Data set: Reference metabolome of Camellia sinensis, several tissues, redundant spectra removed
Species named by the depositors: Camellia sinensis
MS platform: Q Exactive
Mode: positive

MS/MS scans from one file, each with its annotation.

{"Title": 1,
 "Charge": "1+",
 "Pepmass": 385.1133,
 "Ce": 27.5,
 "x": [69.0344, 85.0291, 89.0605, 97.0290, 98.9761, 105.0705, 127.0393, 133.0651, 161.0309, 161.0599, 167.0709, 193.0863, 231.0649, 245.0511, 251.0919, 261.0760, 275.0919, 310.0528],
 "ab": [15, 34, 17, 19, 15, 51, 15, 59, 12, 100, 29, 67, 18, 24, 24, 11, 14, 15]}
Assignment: Likely formula C17H20O10 ([M+H]+, ion C17H21O10+). Confidence 0.89.
Peak formulas, by exact mass: 69.0344 = C4H5O+; 85.0291 = C4H5O2+; 89.0605 = C4H9O2+; 97.0290 = C5H5O2+; 105.0705 = C8H9+; 127.0393 = C6H7O3+; 133.0651 = C9H9O+; 161.0599 = C10H9O2+; 167.0709 = C9H11O3+; 193.0863 = C11H13O3+; 231.0649 = C13H11O4+; 245.0511 = C6H13O10+; 251.0919 = C13H15O5+; 261.0760 = C14H13O5+; 275.0919 = C15H15O5+

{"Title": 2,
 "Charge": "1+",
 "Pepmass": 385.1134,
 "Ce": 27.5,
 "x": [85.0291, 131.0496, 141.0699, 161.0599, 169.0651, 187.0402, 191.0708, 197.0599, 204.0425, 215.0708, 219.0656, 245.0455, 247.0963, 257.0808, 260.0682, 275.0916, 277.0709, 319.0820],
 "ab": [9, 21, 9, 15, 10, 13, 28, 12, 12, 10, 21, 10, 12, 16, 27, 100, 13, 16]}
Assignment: Ion formula probably C17H21O10+. Confidence 0.77.
Peak formulas, by exact mass: 85.0291 = C4H5O2+; 131.0496 = C9H7O+; 141.0699 = C11H9+; 161.0599 = C10H9O2+; 169.0651 = C12H9O+; 187.0402 = C11H7O3+; 191.0708 = C11H11O3+; 197.0599 = C13H9O2+; 204.0425 = C11H8O4+•; 215.0708 = C13H11O3+; 219.0656 = C12H11O4+; 247.0963 = C14H15O4+; 257.0808 = C15H13O4+; 260.0682 = C14H12O5+•; 275.0916 = C15H15O5+; 277.0709 = C14H13O6+; 319.0820 = C16H15O7+ (CH6O3 lost)

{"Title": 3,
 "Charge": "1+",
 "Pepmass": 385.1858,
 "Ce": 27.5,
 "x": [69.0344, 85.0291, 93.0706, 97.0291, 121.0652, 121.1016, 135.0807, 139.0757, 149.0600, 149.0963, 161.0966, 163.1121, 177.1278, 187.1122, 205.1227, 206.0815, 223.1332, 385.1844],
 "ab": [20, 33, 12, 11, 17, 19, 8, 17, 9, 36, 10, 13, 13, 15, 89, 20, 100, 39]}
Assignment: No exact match. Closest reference: icariside B5, CC1=CC(=O)CC(C)(C)C1(O)CCC(C)OC1OC(CO)C(O)C(O)C1O ([M+H]+ 389.2170), shifted by -4.0313 (-H4). Ion C19H29O8+, neutral C19H28O8. Treat the relationship as a lead only.
Peak formulas, by exact mass: 69.0344 = C4H5O+; 85.0291 = C4H5O2+; 93.0706 = C7H9+; 121.0652 = C8H9O+; 121.1016 = C9H13+; 135.0807 = C9H11O+; 139.0757 = C8H11O2+; 149.0600 = C9H9O2+; 149.0963 = C10H13O+; 187.1122 = C13H15O+; 205.1227 = C13H17O2+; 223.1332 = C13H19O3+; 385.1844 = C19H29O8+ (precursor)

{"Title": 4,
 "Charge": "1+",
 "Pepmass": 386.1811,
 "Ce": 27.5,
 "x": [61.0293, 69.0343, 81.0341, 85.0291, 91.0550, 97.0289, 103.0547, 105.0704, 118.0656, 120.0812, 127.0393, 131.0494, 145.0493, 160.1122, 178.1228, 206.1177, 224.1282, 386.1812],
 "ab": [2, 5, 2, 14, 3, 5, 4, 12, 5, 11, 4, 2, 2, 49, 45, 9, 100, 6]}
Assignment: Likely formula C18H27NO8 ([M+H]+, ion C18H28NO8+). Confidence 1.00.
Peak formulas, by exact mass: 69.0343 = C4H5O+; 85.0291 = C4H5O2+; 97.0289 = C5H5O2+; 105.0704 = C8H9+; 118.0656 = C8H8N+; 120.0812 = C8H10N+; 160.1122 = C11H14N+; 178.1228 = C11H16NO+; 206.1177 = C12H16NO2+; 224.1282 = C12H18NO3+; 386.1812 = C18H28NO8+ (precursor)
Possible structures for C18H27NO8 [M+H]+ (probability): CC(CNC(Cc1ccccc1)C(=O)O)OC1OC(CO)C(O)C(O)C1O (in silico) (21%); none of these (79%)

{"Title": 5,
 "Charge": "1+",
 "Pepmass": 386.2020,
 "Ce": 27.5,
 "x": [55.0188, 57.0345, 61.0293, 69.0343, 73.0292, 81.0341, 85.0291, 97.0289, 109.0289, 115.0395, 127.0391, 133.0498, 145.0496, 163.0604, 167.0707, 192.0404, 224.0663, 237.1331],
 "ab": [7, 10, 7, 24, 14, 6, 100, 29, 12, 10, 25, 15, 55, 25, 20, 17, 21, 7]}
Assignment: Likely formula C15H28O10 ([M+NH4]+, ion C15H32NO10+). Confidence 0.96.
Peak formulas, by exact mass: 55.0188 = C3H3O+; 57.0345 = C3H5O+; 61.0293 = C2H5O2+; 69.0343 = C4H5O+; 73.0292 = C3H5O2+; 81.0341 = C5H5O+; 85.0291 = C4H5O2+; 97.0289 = C5H5O2+; 109.0289 = C6H5O2+; 115.0395 = C5H7O3+; 127.0391 = C6H7O3+; 133.0498 = C5H9O4+; 145.0496 = C6H9O4+; 163.0604 = C6H11O5+; 167.0707 = C9H11O3+; 237.1331 = C10H21O6+

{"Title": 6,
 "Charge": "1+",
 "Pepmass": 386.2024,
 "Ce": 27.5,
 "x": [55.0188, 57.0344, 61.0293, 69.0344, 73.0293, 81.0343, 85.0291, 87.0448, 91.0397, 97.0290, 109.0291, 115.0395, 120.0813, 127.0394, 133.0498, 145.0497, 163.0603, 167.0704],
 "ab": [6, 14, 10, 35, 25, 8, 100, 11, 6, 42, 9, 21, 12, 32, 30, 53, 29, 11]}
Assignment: Likely formula C15H28O10 ([M+NH4]+, ion C15H32NO10+). Confidence 0.96.
Peak formulas, by exact mass: 55.0188 = C3H3O+; 57.0344 = C3H5O+; 61.0293 = C2H5O2+; 69.0344 = C4H5O+; 73.0293 = C3H5O2+; 81.0343 = C5H5O+; 85.0291 = C4H5O2+; 87.0448 = C4H7O2+; 91.0397 = C3H7O3+; 97.0290 = C5H5O2+; 109.0291 = C6H5O2+; 115.0395 = C5H7O3+; 127.0394 = C6H7O3+; 133.0498 = C5H9O4+; 145.0497 = C6H9O4+; 163.0603 = C6H11O5+; 167.0704 = C9H11O3+
Possible structures for C15H28O10 [M+NH4]+ (probability): CCCCOC1OC(COC2OCC(O)C(O)C2O)C(O)C(O)C1O (in silico) (7%); CCC(C)OC1OC(COC2OCC(O)C(O)C2O)C(O)C(O)C1O (in silico) (5%); CC(C)COC1OC(COC2OCC(O)C(O)C2O)C(O)C(O)C1O (in silico) (4%); none of these (84%)

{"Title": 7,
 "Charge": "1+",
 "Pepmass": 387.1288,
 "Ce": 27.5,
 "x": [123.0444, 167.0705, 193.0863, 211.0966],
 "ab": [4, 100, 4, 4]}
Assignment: The ion is C17H23O10+. Confidence 0.98.
Peak formulas, by exact mass: 123.0444 = C7H7O2+; 167.0705 = C9H11O3+

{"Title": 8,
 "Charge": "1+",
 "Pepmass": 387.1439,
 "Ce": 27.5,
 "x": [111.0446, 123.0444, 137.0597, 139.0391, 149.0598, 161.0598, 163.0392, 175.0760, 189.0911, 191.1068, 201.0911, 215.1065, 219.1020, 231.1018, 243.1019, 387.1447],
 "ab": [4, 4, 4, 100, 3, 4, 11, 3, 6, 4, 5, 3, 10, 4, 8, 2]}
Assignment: The ion is C21H23O7+. Confidence 0.90.
Peak formulas, by exact mass: 111.0446 = C6H7O2+; 123.0444 = C7H7O2+; 139.0391 = C7H7O3+; 161.0598 = C10H9O2+; 163.0392 = C9H7O3+; 189.0911 = C12H13O2+; 201.0911 = C13H13O2+; 219.1020 = C13H15O3+; 243.1019 = C15H15O3+; 387.1447 = C21H23O7+ (precursor)

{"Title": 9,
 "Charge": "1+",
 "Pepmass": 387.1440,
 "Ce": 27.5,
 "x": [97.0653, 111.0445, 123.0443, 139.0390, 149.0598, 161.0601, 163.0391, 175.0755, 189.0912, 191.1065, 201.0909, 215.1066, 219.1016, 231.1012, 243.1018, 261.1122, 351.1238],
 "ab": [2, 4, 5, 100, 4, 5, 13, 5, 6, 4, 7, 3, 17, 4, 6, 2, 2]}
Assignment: Likely formula C21H22O7 ([M+H]+, ion C21H23O7+). Confidence 0.74.
Peak formulas, by exact mass: 111.0445 = C6H7O2+; 123.0443 = C7H7O2+; 139.0390 = C7H7O3+; 161.0601 = C10H9O2+; 163.0391 = C9H7O3+; 175.0755 = C11H11O2+; 189.0912 = C12H13O2+; 201.0909 = C13H13O2+; 219.1016 = C13H15O3+; 243.1018 = C15H15O3+

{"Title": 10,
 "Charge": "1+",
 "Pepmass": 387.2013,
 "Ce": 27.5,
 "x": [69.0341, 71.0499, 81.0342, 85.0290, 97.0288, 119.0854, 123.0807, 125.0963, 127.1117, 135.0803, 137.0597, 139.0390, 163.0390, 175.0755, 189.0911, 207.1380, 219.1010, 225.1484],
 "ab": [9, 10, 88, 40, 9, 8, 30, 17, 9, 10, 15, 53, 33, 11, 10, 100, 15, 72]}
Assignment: Likely formula C19H30O8 ([M+H]+, ion C19H31O8+). Confidence 0.95.
Peak formulas, by exact mass: 69.0341 = C4H5O+; 71.0499 = C4H7O+; 81.0342 = C5H5O+; 85.0290 = C4H5O2+; 97.0288 = C5H5O2+; 119.0854 = C9H11+; 123.0807 = C8H11O+; 125.0963 = C8H13O+; 127.1117 = C8H15O+; 135.0803 = C9H11O+; 137.0597 = C8H9O2+; 139.0390 = C7H7O3+; 163.0390 = C9H7O3+; 175.0755 = C11H11O2+; 189.0911 = C12H13O2+; 207.1380 = C13H19O2+; 225.1484 = C13H21O3+

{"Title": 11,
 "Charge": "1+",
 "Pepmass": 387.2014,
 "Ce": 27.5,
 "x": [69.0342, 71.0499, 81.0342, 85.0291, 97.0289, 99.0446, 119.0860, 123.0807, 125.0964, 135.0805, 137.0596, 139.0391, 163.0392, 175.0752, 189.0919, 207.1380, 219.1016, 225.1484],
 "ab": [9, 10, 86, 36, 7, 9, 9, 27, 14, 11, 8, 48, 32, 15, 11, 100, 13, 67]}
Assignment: Likely formula C19H30O8 ([M+H]+, ion C19H31O8+). Confidence 0.95.
Peak formulas, by exact mass: 69.0342 = C4H5O+; 71.0499 = C4H7O+; 81.0342 = C5H5O+; 85.0291 = C4H5O2+; 97.0289 = C5H5O2+; 99.0446 = C5H7O2+; 119.0860 = C9H11+; 123.0807 = C8H11O+; 125.0964 = C8H13O+; 135.0805 = C9H11O+; 137.0596 = C8H9O2+; 139.0391 = C7H7O3+; 163.0392 = C9H7O3+; 175.0752 = C11H11O2+; 189.0919 = C12H13O2+; 207.1380 = C13H19O2+; 225.1484 = C13H21O3+

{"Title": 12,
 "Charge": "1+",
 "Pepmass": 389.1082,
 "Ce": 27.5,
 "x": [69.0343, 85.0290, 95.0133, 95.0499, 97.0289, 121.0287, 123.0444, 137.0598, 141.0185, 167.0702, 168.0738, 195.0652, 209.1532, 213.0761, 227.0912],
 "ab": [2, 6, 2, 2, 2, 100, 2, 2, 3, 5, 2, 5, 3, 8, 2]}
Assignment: Level 3: related to the [M+H]+ ion of 6-(3-benzoyloxy-2-hydroxypropoxy)-3,4,5-trihydroxyoxane-2-carboxylic acid, O=C(OCC(O)COC1OC(C(=O)O)C(O)C(O)C1O)c1ccccc1, with +O (+15.9949 Da). That gives C16H20O11 ([M+H]+). Most simply an extra oxygen (hydroxylated or oxidized form), position undetermined. The formula is firmer than the structure.
Peak formulas, by exact mass: 85.0290 = C4H5O2+; 95.0133 = C5H3O2+; 95.0499 = C6H7O+; 121.0287 = C7H5O2+; 123.0444 = C7H7O2+; 141.0185 = C6H5O4+; 195.0652 = C10H11O4+; 213.0761 = C10H13O5+

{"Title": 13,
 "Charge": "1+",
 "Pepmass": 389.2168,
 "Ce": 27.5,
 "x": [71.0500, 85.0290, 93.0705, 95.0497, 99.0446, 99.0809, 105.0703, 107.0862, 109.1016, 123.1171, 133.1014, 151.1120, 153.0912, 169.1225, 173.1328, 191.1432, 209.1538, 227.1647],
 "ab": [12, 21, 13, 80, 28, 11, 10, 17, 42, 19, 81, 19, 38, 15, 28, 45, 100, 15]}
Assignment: Likely formula C19H32O8 ([M+H]+, ion C19H33O8+). Confidence 0.95.
Peak formulas, by exact mass: 71.0500 = C4H7O+; 85.0290 = C4H5O2+; 93.0705 = C7H9+; 95.0497 = C6H7O+; 99.0446 = C5H7O2+; 99.0809 = C6H11O+; 105.0703 = C8H9+; 107.0862 = C8H11+; 109.1016 = C8H13+; 123.1171 = C9H15+; 133.1014 = C10H13+; 151.1120 = C10H15O+; 153.0912 = C9H13O2+; 169.1225 = C10H17O2+; 173.1328 = C13H17+; 191.1432 = C13H19O+; 209.1538 = C13H21O2+; 227.1647 = C13H23O3+

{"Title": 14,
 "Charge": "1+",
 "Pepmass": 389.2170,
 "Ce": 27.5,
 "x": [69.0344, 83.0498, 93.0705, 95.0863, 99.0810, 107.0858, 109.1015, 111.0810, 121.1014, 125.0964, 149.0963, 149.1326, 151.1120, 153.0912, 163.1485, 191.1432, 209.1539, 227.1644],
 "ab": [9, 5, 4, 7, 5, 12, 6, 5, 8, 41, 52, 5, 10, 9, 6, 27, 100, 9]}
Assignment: Likely formula C19H32O8 ([M+H]+, ion C19H33O8+). Confidence 0.97.
Peak formulas, by exact mass: 69.0344 = C4H5O+; 83.0498 = C5H7O+; 93.0705 = C7H9+; 95.0863 = C7H11+; 99.0810 = C6H11O+; 107.0858 = C8H11+; 109.1015 = C8H13+; 111.0810 = C7H11O+; 121.1014 = C9H13+; 125.0964 = C8H13O+; 149.0963 = C10H13O+; 149.1326 = C11H17+; 151.1120 = C10H15O+; 153.0912 = C9H13O2+; 163.1485 = C12H19+; 191.1432 = C13H19O+; 209.1539 = C13H21O2+; 227.1644 = C13H23O3+

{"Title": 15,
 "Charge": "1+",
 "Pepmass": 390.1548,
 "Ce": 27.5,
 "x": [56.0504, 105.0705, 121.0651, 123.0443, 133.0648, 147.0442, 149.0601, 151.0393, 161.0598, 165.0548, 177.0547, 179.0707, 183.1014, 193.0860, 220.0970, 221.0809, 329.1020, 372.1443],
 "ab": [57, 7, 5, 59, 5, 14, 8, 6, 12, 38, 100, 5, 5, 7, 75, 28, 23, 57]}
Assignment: The ion is C20H24NO7+. Confidence 0.99.
Peak formulas, by exact mass: 56.0504 = C3H6N+; 105.0705 = C8H9+; 121.0651 = C8H9O+; 123.0443 = C7H7O2+; 133.0648 = C9H9O+; 147.0442 = C9H7O2+; 149.0601 = C9H9O2+; 151.0393 = C8H7O3+; 161.0598 = C10H9O2+; 165.0548 = C9H9O3+; 177.0547 = C10H9O3+; 179.0707 = C10H11O3+; 183.1014 = C10H15O3+; 193.0860 = C11H13O3+; 220.0970 = C12H14NO3+; 221.0809 = C12H13O4+; 329.1020 = C18H17O6+ (C2H7NO lost); 372.1443 = C20H22NO6+ (H2O lost)

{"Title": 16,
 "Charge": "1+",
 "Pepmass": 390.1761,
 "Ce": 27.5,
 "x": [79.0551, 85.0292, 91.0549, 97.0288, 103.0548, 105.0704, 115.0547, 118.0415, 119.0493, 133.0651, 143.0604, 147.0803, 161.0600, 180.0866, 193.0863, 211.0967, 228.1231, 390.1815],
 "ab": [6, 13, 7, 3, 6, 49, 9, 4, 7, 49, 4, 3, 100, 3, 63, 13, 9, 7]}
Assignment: Putatively Syringin (C17H24O9, [M+NH4]+): COc1cc(C=CCO)cc(OC)c1OC1OC(CO)C(O)C(O)C1O No standard was run, so an isomer is possible.
Peak formulas, by exact mass: 79.0551 = C6H7+; 85.0292 = C4H5O2+; 91.0549 = C7H7+; 103.0548 = C8H7+; 105.0704 = C8H9+; 115.0547 = C9H7+; 119.0493 = C8H7O+; 133.0651 = C9H9O+; 161.0600 = C10H9O2+; 180.0866 = C6H14NO5+; 193.0863 = C11H13O3+; 211.0967 = C11H15O4+

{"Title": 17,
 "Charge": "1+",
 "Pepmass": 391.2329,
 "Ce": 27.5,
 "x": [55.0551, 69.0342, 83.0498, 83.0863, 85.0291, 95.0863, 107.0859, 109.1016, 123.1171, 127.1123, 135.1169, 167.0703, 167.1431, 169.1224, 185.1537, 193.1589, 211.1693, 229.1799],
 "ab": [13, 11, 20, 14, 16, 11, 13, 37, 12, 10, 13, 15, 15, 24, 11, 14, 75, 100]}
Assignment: Level 3: related to the [M+H]+ ion of 3,5,5-Trimethyl-4-[3-(beta-D-glucopyranosyloxy)butyl]-2-cyclohexene-1-one, CC1=CC(=O)CC(C)(C)C1CCC(C)OC1OC(CO)C(O)C(O)C1O, with +H2O (+18.0106 Da). Ion formula C19H35O8+. Treat the relationship as a lead only.
Peak formulas, by exact mass: 55.0551 = C4H7+; 69.0342 = C4H5O+; 83.0498 = C5H7O+; 83.0863 = C6H11+; 85.0291 = C4H5O2+; 95.0863 = C7H11+; 107.0859 = C8H11+; 109.1016 = C8H13+; 123.1171 = C9H15+; 127.1123 = C8H15O+; 135.1169 = C10H15+; 167.1431 = C11H19O+; 169.1224 = C10H17O2+; 193.1589 = C13H21O+; 211.1693 = C13H23O2+; 229.1799 = C13H25O3+

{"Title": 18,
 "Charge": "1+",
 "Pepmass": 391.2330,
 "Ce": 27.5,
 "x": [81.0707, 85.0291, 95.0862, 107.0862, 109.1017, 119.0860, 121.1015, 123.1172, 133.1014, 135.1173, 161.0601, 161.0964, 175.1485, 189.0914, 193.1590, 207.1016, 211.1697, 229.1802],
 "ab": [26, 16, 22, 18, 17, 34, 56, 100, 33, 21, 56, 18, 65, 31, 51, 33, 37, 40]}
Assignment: Likely formula C19H34O8 ([M+H]+, ion C19H35O8+). Confidence 0.94.
Peak formulas, by exact mass: 81.0707 = C6H9+; 85.0291 = C4H5O2+; 95.0862 = C7H11+; 107.0862 = C8H11+; 109.1017 = C8H13+; 119.0860 = C9H11+; 121.1015 = C9H13+; 123.1172 = C9H15+; 133.1014 = C10H13+; 135.1173 = C10H15+; 161.0601 = C10H9O2+; 161.0964 = C11H13O+; 175.1485 = C13H19+; 189.0914 = C12H13O2+; 193.1590 = C13H21O+; 207.1016 = C12H15O3+; 211.1697 = C13H23O2+; 229.1802 = C13H25O3+

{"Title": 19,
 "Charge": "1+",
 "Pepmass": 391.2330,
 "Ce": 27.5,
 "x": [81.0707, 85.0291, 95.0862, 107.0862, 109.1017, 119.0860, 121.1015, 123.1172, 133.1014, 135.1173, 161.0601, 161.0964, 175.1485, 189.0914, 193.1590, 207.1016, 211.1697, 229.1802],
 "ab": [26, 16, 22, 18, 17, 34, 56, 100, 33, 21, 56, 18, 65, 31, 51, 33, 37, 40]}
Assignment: Likely formula C19H34O8 ([M+H]+, ion C19H35O8+). Confidence 0.94.
Peak formulas, by exact mass: 81.0707 = C6H9+; 85.0291 = C4H5O2+; 95.0862 = C7H11+; 107.0862 = C8H11+; 109.1017 = C8H13+; 119.0860 = C9H11+; 121.1015 = C9H13+; 123.1172 = C9H15+; 133.1014 = C10H13+; 135.1173 = C10H15+; 161.0601 = C10H9O2+; 161.0964 = C11H13O+; 175.1485 = C13H19+; 189.0914 = C12H13O2+; 193.1590 = C13H21O+; 207.1016 = C12H15O3+; 211.1697 = C13H23O2+; 229.1802 = C13H25O3+

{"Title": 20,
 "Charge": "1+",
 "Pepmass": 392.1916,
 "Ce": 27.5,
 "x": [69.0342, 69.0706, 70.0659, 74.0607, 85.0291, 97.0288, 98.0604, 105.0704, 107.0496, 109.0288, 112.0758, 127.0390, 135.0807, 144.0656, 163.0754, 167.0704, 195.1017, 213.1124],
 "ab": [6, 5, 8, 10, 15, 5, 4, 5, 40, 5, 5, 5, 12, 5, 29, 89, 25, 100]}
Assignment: Likely formula C17H26O9 ([M+NH4]+, ion C17H30NO9+). Confidence 0.97.
Peak formulas, by exact mass: 69.0342 = C4H5O+; 69.0706 = C5H9+; 85.0291 = C4H5O2+; 97.0288 = C5H5O2+; 105.0704 = C8H9+; 107.0496 = C7H7O+; 109.0288 = C6H5O2+; 127.0390 = C6H7O3+; 135.0807 = C9H11O+; 163.0754 = C10H11O2+; 167.0704 = C9H11O3+; 195.1017 = C11H15O3+; 213.1124 = C11H17O4+
Possible structures for C17H26O9 [M+NH4]+ (probability): Dihydrosyringin, COc1cc(CCCO)cc(OC)c1OC1OC(CO)C(O)C(O)C1O (47%); none of these (53%)

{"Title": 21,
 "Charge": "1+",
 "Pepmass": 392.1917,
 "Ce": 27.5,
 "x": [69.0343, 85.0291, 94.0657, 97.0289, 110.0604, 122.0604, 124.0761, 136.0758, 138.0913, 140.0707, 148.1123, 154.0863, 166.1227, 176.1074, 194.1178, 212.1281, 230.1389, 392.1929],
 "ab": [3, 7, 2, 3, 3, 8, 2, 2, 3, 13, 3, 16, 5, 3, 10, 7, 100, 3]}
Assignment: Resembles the [M+H]+ spectrum of a known compound (OCC(O)C(OC1OC(CO)C(O)C(O)C1O)C(O)C(O)CNc1ccc(O)cc1, m/z 436.1813); the precursor differs by -CO2. Likely C17H29NO9, observed as [M+H]+. The link is tentative.
Peak formulas, by exact mass: 69.0343 = C4H5O+; 85.0291 = C4H5O2+; 97.0289 = C5H5O2+; 110.0604 = C6H8NO+; 122.0604 = C7H8NO+; 136.0758 = C8H10NO+; 176.1074 = C11H14NO+; 194.1178 = C11H16NO2+; 212.1281 = C11H18NO3+; 230.1389 = C11H20NO4+; 392.1929 = C17H30NO9+ (precursor)

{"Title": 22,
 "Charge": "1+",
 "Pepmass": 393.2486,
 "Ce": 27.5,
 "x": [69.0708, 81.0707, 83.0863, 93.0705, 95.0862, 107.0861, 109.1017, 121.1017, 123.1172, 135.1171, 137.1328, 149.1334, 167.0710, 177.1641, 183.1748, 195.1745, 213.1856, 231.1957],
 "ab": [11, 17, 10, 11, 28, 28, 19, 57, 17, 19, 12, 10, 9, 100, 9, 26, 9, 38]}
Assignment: Likely formula C19H36O8 ([M+H]+, ion C19H37O8+). Confidence 0.97.
Peak formulas, by exact mass: 69.0708 = C5H9+; 81.0707 = C6H9+; 83.0863 = C6H11+; 93.0705 = C7H9+; 95.0862 = C7H11+; 107.0861 = C8H11+; 109.1017 = C8H13+; 121.1017 = C9H13+; 123.1172 = C9H15+; 135.1171 = C10H15+; 137.1328 = C10H17+; 149.1334 = C11H17+; 167.0710 = C9H11O3+; 177.1641 = C13H21+; 183.1748 = C12H23O+; 195.1745 = C13H23O+; 213.1856 = C13H25O2+; 231.1957 = C13H27O3+

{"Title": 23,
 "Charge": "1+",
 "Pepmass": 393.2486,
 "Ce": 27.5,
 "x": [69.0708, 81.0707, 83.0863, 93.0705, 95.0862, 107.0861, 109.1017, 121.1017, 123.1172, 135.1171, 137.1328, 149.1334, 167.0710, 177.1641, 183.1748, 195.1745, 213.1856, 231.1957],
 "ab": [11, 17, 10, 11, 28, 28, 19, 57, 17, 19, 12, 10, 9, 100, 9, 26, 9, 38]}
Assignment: Likely formula C19H36O8 ([M+H]+, ion C19H37O8+). Confidence 0.97.
Peak formulas, by exact mass: 69.0708 = C5H9+; 81.0707 = C6H9+; 83.0863 = C6H11+; 93.0705 = C7H9+; 95.0862 = C7H11+; 107.0861 = C8H11+; 109.1017 = C8H13+; 121.1017 = C9H13+; 123.1172 = C9H15+; 135.1171 = C10H15+; 137.1328 = C10H17+; 149.1334 = C11H17+; 167.0710 = C9H11O3+; 177.1641 = C13H21+; 183.1748 = C12H23O+; 195.1745 = C13H23O+; 213.1856 = C13H25O2+; 231.1957 = C13H27O3+

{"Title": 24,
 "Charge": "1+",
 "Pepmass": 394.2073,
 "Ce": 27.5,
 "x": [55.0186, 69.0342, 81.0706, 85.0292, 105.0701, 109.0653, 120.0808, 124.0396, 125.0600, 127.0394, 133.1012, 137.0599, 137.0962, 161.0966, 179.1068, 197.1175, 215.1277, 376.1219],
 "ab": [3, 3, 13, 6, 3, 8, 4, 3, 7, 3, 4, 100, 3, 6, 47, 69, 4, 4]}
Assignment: Likely formula C17H28O9 ([M+NH4]+, ion C17H32NO9+). Confidence 0.95.
Peak formulas, by exact mass: 81.0706 = C6H9+; 85.0292 = C4H5O2+; 109.0653 = C7H9O+; 125.0600 = C7H9O2+; 137.0599 = C8H9O2+; 161.0966 = C11H13O+; 179.1068 = C11H15O2+; 197.1175 = C11H17O3+

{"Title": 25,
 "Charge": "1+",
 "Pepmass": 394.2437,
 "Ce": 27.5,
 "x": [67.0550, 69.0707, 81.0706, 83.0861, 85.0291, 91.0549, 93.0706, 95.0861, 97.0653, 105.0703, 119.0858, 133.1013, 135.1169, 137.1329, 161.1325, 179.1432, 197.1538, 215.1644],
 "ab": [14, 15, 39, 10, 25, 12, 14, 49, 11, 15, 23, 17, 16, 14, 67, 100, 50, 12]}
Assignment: Level 3: related to the [M+NH4]+ ion of a known compound, CC(=O)CCC1=C(C)C(OC2OC(CO)C(O)C(O)C2O)C(O)CC1(C)C, with -C (-12.0000 Da). So [M+NH4]+ of C18H32O8. The formula is firmer than the structure.
Peak formulas, by exact mass: 67.0550 = C5H7+; 69.0707 = C5H9+; 81.0706 = C6H9+; 83.0861 = C6H11+; 85.0291 = C4H5O2+; 91.0549 = C7H7+; 93.0706 = C7H9+; 95.0861 = C7H11+; 97.0653 = C6H9O+; 105.0703 = C8H9+; 119.0858 = C9H11+; 133.1013 = C10H13+; 135.1169 = C10H15+; 137.1329 = C10H17+; 161.1325 = C12H17+; 179.1432 = C12H19O+; 197.1538 = C12H21O2+; 215.1644 = C12H23O3+

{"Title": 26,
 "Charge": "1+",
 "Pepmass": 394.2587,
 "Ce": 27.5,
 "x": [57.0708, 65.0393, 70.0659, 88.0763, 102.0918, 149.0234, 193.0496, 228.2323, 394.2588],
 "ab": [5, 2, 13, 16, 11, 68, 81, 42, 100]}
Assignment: Ion formula probably C22H36NO5+. Confidence 0.58.
Peak formulas, by exact mass: 57.0708 = C4H9+; 70.0659 = C4H8N+; 88.0763 = C4H10NO+; 102.0918 = C5H12NO+; 149.0234 = C8H5O3+; 193.0496 = C10H9O4+; 228.2323 = C14H30NO+; 394.2588 = C22H36NO5+ (precursor)

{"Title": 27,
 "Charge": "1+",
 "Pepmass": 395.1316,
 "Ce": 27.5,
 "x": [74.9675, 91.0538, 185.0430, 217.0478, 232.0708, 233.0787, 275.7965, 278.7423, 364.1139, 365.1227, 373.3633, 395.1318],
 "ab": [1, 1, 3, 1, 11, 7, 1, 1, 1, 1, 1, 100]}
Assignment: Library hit: Syringin; C17H24O9; [M+Na]+; COc1cc(C=CCO)cc(OC)c1OC1OC(CO)C(O)C(O)C1O. Isomers are not excluded.
Peak formulas, by exact mass: 185.0430 = C6H10NaO5+; 217.0478 = C10H10NaO4+; 232.0708 = C11H13NaO4+•; 233.0787 = C11H14NaO4+; 364.1139 = C16H21NaO8+•; 365.1227 = C16H22NaO8+ (CH2O lost); 395.1318 = C17H24NaO9+ (precursor)

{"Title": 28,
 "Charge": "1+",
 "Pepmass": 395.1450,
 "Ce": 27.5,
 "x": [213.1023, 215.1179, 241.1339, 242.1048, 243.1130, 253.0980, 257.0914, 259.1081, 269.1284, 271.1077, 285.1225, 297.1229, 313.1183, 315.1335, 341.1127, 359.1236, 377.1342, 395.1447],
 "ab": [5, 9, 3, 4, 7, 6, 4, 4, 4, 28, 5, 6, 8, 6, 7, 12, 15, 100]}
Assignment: Likely formula C18H22N2O8 ([M+H]+, ion C18H23N2O8+). Confidence 0.93.
Peak formulas, by exact mass: 213.1023 = C13H13N2O+; 215.1179 = C13H15N2O+; 241.1339 = C15H17N2O+; 242.1048 = C14H14N2O2+•; 243.1130 = C14H15N2O2+; 253.0980 = C15H13N2O2+; 259.1081 = C14H15N2O3+; 269.1284 = C16H17N2O2+; 271.1077 = C15H15N2O3+; 297.1229 = C17H17N2O3+ (CH6O5 lost); 313.1183 = C17H17N2O4+ (CH6O4 lost); 315.1335 = C17H19N2O4+ (CH4O4 lost); 341.1127 = C18H17N2O5+ (3 H2O lost); 359.1236 = C18H19N2O6+ (2 H2O lost); 377.1342 = C18H21N2O7+ (H2O lost); 395.1447 = C18H23N2O8+ (precursor)

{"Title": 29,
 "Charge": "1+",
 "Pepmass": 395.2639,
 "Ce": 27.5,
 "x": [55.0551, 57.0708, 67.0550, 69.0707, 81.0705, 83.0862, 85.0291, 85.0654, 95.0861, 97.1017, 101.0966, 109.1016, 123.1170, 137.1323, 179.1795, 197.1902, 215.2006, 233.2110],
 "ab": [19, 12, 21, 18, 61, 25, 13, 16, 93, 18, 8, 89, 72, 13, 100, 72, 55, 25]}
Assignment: Level 3: related to the [M+H]+ ion of a known compound, CC(O)CCC1C(COC2OC(CO)C(O)C(O)C2O)CC(O)CC1(C)C, with +H2 (+2.0157 Da). So [M+H]+ of C19H38O8. The scaffold is a hypothesis.
Peak formulas, by exact mass: 81.0705 = C6H9+; 83.0862 = C6H11+; 85.0291 = C4H5O2+; 85.0654 = C5H9O+; 95.0861 = C7H11+; 97.1017 = C7H13+; 101.0966 = C6H13O+; 109.1016 = C8H13+; 123.1170 = C9H15+; 137.1323 = C10H17+; 179.1795 = C13H23+; 197.1902 = C13H25O+; 215.2006 = C13H27O2+; 233.2110 = C13H29O3+
